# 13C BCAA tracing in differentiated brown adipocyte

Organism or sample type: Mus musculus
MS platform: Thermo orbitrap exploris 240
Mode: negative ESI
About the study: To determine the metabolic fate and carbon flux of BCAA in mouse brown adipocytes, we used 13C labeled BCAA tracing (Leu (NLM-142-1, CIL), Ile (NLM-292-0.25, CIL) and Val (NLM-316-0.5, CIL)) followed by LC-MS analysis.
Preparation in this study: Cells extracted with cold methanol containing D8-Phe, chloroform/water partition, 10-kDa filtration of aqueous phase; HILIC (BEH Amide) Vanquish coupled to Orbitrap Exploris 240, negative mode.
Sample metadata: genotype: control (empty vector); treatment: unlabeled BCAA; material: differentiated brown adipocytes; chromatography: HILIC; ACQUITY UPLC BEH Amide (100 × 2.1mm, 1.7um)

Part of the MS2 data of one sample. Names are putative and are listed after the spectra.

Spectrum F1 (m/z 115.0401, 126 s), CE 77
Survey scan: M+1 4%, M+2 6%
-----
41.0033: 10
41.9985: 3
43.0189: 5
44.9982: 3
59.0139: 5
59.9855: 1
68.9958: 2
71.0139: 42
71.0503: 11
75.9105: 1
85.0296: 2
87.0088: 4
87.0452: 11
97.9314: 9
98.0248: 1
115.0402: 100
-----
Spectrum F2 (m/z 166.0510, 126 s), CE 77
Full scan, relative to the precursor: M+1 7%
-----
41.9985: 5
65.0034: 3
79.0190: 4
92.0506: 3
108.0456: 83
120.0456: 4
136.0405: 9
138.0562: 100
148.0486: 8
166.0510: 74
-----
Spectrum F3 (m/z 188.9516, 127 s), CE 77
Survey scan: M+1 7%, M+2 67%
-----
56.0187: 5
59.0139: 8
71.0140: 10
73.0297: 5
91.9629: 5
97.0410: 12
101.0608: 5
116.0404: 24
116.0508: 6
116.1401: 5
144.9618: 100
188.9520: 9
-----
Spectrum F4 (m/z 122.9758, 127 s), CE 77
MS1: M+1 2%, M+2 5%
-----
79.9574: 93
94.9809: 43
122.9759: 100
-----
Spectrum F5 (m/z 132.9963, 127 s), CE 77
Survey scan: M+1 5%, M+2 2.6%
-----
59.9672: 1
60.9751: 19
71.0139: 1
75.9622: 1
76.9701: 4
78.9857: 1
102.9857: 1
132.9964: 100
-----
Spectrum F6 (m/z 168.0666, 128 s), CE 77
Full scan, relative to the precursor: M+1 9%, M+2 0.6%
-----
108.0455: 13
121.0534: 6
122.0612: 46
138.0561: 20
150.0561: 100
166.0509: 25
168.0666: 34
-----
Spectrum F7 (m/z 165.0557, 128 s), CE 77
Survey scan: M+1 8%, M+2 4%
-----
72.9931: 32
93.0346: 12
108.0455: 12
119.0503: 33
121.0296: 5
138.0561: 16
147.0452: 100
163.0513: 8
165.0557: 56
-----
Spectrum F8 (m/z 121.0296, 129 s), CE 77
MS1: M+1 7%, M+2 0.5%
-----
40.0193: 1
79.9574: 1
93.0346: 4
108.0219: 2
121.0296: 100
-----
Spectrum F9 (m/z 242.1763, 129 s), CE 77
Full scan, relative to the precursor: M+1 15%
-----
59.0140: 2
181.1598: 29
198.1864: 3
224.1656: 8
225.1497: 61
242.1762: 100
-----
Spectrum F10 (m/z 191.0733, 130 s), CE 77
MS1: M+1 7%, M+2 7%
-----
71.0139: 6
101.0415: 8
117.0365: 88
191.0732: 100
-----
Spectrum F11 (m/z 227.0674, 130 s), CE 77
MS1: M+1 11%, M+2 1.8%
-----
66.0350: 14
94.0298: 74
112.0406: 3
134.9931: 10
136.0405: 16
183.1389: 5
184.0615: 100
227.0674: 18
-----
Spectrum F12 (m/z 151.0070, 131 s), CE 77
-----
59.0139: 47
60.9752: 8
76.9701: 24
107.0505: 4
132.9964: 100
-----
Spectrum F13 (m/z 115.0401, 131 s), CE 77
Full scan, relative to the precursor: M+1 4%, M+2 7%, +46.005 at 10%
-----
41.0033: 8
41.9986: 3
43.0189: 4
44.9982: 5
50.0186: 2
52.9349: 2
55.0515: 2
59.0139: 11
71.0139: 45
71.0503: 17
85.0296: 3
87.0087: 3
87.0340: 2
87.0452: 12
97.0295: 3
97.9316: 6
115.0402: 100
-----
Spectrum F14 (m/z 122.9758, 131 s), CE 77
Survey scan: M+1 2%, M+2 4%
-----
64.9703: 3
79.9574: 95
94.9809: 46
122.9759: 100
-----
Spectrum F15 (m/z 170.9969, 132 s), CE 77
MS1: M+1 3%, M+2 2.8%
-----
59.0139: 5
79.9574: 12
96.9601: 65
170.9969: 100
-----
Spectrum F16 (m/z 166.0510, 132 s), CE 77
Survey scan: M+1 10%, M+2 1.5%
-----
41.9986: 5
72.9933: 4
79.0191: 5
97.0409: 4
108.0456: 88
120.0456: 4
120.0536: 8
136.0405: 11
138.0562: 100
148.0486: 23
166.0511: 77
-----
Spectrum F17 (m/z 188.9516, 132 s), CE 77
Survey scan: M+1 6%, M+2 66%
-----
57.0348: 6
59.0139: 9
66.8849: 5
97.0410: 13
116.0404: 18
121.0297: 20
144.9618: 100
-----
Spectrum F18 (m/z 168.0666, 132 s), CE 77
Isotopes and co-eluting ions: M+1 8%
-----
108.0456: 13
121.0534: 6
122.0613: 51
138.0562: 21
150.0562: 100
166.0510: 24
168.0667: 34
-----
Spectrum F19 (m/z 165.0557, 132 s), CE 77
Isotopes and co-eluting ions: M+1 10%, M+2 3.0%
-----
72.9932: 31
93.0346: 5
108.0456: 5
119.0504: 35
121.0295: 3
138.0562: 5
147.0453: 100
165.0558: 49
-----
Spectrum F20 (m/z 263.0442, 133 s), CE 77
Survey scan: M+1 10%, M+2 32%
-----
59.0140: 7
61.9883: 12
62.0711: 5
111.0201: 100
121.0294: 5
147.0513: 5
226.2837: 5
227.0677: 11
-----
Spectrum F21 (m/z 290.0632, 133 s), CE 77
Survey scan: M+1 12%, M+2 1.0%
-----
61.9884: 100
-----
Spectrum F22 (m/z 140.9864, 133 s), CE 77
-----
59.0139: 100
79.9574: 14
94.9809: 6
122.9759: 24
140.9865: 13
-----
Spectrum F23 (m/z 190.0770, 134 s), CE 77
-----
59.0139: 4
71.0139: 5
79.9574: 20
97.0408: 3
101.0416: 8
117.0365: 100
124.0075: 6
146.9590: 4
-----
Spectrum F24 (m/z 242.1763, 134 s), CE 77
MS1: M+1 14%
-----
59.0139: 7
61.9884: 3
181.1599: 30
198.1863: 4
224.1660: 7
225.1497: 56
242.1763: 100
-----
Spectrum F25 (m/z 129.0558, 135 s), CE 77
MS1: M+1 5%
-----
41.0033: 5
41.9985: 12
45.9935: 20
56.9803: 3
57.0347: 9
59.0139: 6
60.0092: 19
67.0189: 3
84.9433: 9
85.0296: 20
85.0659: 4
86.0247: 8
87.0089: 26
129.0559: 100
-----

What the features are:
F1 (115.0401): Composition C5H7O3-; not identified further.
Fragment ions: 41.0033: C2HO- loss of C3H6O2; 43.0189: C2H3O- loss of C3H4O2; 44.9982: CHO2- loss of C4H6O; 59.0139: C2H3O2- loss of C3H4O; 71.0139: C3H3O2- loss of C2H4O; 71.0503: C4H7O- loss of CO2; 87.0088: C3H3O3- loss of C2H4; 87.0452: C4H7O2- loss of CO; 115.0402: precursor
F2 (166.0510): Pyridoxal, C8H9NO3, [M-H]-, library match (level 2). SMILES Cc1ncc(CO)c(C=O)c1O. (Pyridines and derivatives).
Fragment ions: 65.0034: C4HO-; 79.0190: C5H3O- loss of C3H5NO2; 92.0506: C6H6N- loss of C2H2O3; 108.0456: C6H6NO- loss of C2H2O2; 120.0456: C7H6NO- loss of CH2O2; 136.0405: C7H6NO2- loss of CH2O; 138.0562: C7H8NO2- loss of CO; 166.0510: precursor
F3 (188.9516): Likely formula C7H4Cl2O2 ([M-H]-, ion C7H3Cl2O2-). Likely class: Benzene and substituted derivatives.
Ranked candidates for C7H4Cl2O2 [M-H]-: 2,4-Dichlorobenzoic acid, O=C(O)c1ccc(Cl)cc1Cl, p=0.35; 2,6-dichlorobenzoic acid, O=C(O)c1c(Cl)cccc1Cl, p=0.11; 2,5-dichlorobenzoic acid, O=C(O)c1cc(Cl)ccc1Cl, p=0.05; 3,4-dichlorobenzoic acid, O=C(O)c1ccc(Cl)c(Cl)c1, p=0.04; 2,3-dichlorobenzoic acid, O=C(O)c1cccc(Cl)c1Cl, p=0.04; not listed, p=0.41
Fragment ions: 71.0140: C3H3O2-; 144.9618: C6H3Cl2- loss of CO2; 188.9520: precursor
F4 (122.9758): Likely formula C2H4O4S ([M-H]-, ion C2H3O4S-). Likely class: Organic sulfonic acids and derivatives.
Ranked candidates for C2H4O4S [M-H]-: Sulfoacetaldehyde, O=CCS(=O)(=O)O, p=0.48; oxirane-2-sulfonic acid, O=S(=O)(O)C1CO1, p=0.04; not listed, p=0.48
Fragment ions: 94.9809: CH3O3S- loss of CO; 122.9759: precursor
F5 (132.9963): Ion formula probably C4H5O3S-.
Fragment ions: 60.9751: CHOS- loss of C3H4O2; 71.0139: C3H3O2- loss of CH2OS; 76.9701: CHO2S- loss of C3H4O; 78.9857: CH3O2S- loss of C3H2O; 102.9857: C3H3O2S- loss of CH2O; 132.9964: precursor
F6 (168.0666): pyridoxine, C8H11NO3, [M-H]-, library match (level 2). SMILES OCc1c(CO)cnc(C)c1O. (Pyridines and derivatives).
Fragment ions: 108.0455: C6H6NO- loss of C2H4O2; 122.0612: C7H8NO- loss of CH2O2; 138.0561: C7H8NO2- loss of CH2O; 150.0561: C8H8NO2- loss of H2O; 168.0666: precursor
F7 (165.0557): Composition C9H9O3-; not identified further.
Fragment ions: 72.9931: C2HO3- loss of C7H8; 93.0346: C6H5O- loss of C3H4O2; 119.0503: C8H7O- loss of CH2O2; 121.0296: C7H5O2- loss of C2H4O; 147.0452: C9H7O2- loss of H2O
F8 (121.0296): Likely formula C7H6O2 ([M-H]-, ion C7H5O2-).
Ranked candidates for C7H6O2 [M-H]-: 2-Hydroxybenzaldehyde, O=Cc1ccccc1O, p=0.41; 3-Hydroxybenzaldehyde, O=Cc1cccc(O)c1, p=0.07; not listed, p=0.52
Fragment ions: 93.0346: C6H5O- loss of CO; 108.0219: C6H4O2-•; 121.0296: precursor
F9 (242.1763): Likely formula C13H25NO3 ([M-H]-, ion C13H24NO3-). Likely class: Fatty Acyls.
Ranked candidates for C13H25NO3 [M-H]-: 13-amino-13-oxotridecanoic acid, NC(=O)CCCCCCCCCCCC(=O)O (in silico), p=0.17; not listed, p=0.83
Fragment ions: 181.1598: C12H21O- loss of CH3NO2; 198.1864: C12H24NO- loss of CO2; 224.1656: C13H22NO2- loss of H2O; 225.1497: C13H21O3- loss of NH3; 242.1762: precursor
F10 (191.0733): Not annotated.
F11 (227.0674): C9H12N2O5, seen as [M-H]-. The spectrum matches deoxyuridine, O=c1ccn(C2CC(O)C(CO)O2)c(=O)[nH]1 (MSI level 2). (Nucleosides, nucleotides, and analogues > Pyrimidine nucleosides).
Fragment ions: 66.0350: C4H4N-; 94.0298: C5H4NO-; 112.0406: C5H6NO2-; 136.0405: C7H6NO2- loss of C2H5NO3; 184.0615: C8H10NO4- loss of HNCO; 227.0674: precursor
F12 (151.0070): Composition C4H7O4S-; not identified further.
Fragment ions: 59.0139: C2H3O2- loss of C2H4O2S; 60.9752: CHOS- loss of C3H6O3; 76.9701: CHO2S- loss of C3H6O2; 132.9964: C4H5O3S- loss of H2O
F13 (115.0401): Composition C5H7O3-; not identified further.
Fragment ions: 41.0033: C2HO- loss of C3H6O2; 43.0189: C2H3O- loss of C3H4O2; 44.9982: CHO2- loss of C4H6O; 59.0139: C2H3O2- loss of C3H4O; 71.0139: C3H3O2- loss of C2H4O; 71.0503: C4H7O- loss of CO2; 85.0296: C4H5O2- loss of CH2O; 87.0087: C3H3O3- loss of C2H4; 87.0452: C4H7O2- loss of CO; 97.0295: C5H5O2- loss of H2O; 115.0402: precursor
F14 (122.9758): Likely formula C2H4O4S ([M-H]-, ion C2H3O4S-). Likely class: Organic sulfonic acids and derivatives.
Ranked candidates for C2H4O4S [M-H]-: Sulfoacetaldehyde, O=CCS(=O)(=O)O, p=0.48; oxirane-2-sulfonic acid, O=S(=O)(O)C1CO1, p=0.04; not listed, p=0.48
Fragment ions: 94.9809: CH3O3S- loss of CO; 122.9759: precursor
F15 (170.9969): Composition C3H7O6S-; not identified further. Likely class: Organic sulfuric acids and derivatives.
Fragment ions: 59.0139: C2H3O2-; 96.9601: HO4S- loss of C3H6O2; 170.9969: precursor
F16 (166.0510): Putatively Pyridoxal (C8H9NO3, [M-H]-): OCc1cnc(C)c(O)c1C=O. Belongs to Organoheterocyclic compounds > Pyridines and derivatives.
Fragment ions: 79.0191: C5H3O- loss of C3H5NO2; 108.0456: C6H6NO- loss of C2H2O2; 120.0456: C7H6NO- loss of CH2O2; 136.0405: C7H6NO2- loss of CH2O; 138.0562: C7H8NO2- loss of CO; 166.0511: precursor
F17 (188.9516): Likely formula C7H4Cl2O2 ([M-H]-, ion C7H3Cl2O2-). Likely class: Benzene and substituted derivatives.
Ranked candidates for C7H4Cl2O2 [M-H]-: 2,4-Dichlorobenzoic acid, O=C(O)c1ccc(Cl)cc1Cl, p=0.29; 2,6-dichlorobenzoic acid, O=C(O)c1c(Cl)cccc1Cl, p=0.14; 3,4-dichlorobenzoic acid, O=C(O)c1ccc(Cl)c(Cl)c1, p=0.11; 2,5-dichlorobenzoic acid, O=C(O)c1cc(Cl)ccc1Cl, p=0.08; 2,3-dichlorobenzoic acid, O=C(O)c1cccc(Cl)c1Cl, p=0.04; not listed, p=0.34
Fragment ions: 144.9618: C6H3Cl2- loss of CO2
F18 (168.0666): Level 2: pyridoxine | C8H11NO3 | [M-H]- | Cc1ncc(CO)c(CO)c1O. Class: Organoheterocyclic compounds / Pyridines and derivatives.
Fragment ions: 108.0456: C6H6NO- loss of C2H4O2; 122.0613: C7H8NO- loss of CH2O2; 138.0562: C7H8NO2- loss of CH2O; 150.0562: C8H8NO2- loss of H2O; 168.0667: precursor
F19 (165.0557): Composition C9H9O3-; not identified further.
Fragment ions: 72.9932: C2HO3- loss of C7H8; 93.0346: C6H5O- loss of C3H4O2; 119.0504: C8H7O- loss of CH2O2; 147.0453: C9H7O2- loss of H2O
F20 (263.0442): Composition C9H12ClN2O5-; not identified further. Likely class: Pyrimidine nucleosides.
Fragment ions: 59.0140: C2H3O2-; 111.0201: C4H3N2O2-; 121.0294: C7H5O2-; 227.0677: C9H11N2O5- loss of HCl
F21 (290.0632): Precursor ion composition C9H12N3O8-; no structure assigned.
F22 (140.9864): Composition C2H5O5S-; not identified further. Likely class: Organic sulfonic acids and derivatives.
Fragment ions: 59.0139: C2H3O2- loss of H2O3S; 94.9809: CH3O3S- loss of CH2O2; 122.9759: C2H3O4S- loss of H2O; 140.9865: precursor
F23 (190.0770): Not annotated.
F24 (242.1763): Likely formula C13H25NO3 ([M-H]-, ion C13H24NO3-). Likely class: Fatty Acyls.
Ranked candidates for C13H25NO3 [M-H]-: 13-amino-13-oxotridecanoic acid, NC(=O)CCCCCCCCCCCC(=O)O (in silico), p=0.17; not listed, p=0.83
Fragment ions: 59.0139: C2H3O2-; 181.1599: C12H21O- loss of CH3NO2; 198.1863: C12H24NO- loss of CO2; 224.1660: C13H22NO2- loss of H2O; 225.1497: C13H21O3- loss of NH3; 242.1763: precursor
F25 (129.0558): Composition C6H9O3-; not identified further.
Fragment ions: 41.0033: C2HO- loss of C4H8O2; 57.0347: C3H5O- loss of C3H4O2; 59.0139: C2H3O2- loss of C4H6O; 67.0189: C4H3O- loss of C2H6O2; 85.0296: C4H5O2- loss of C2H4O; 85.0659: C5H9O- loss of CO2; 87.0089: C3H3O3- loss of C3H6; 129.0559: precursor
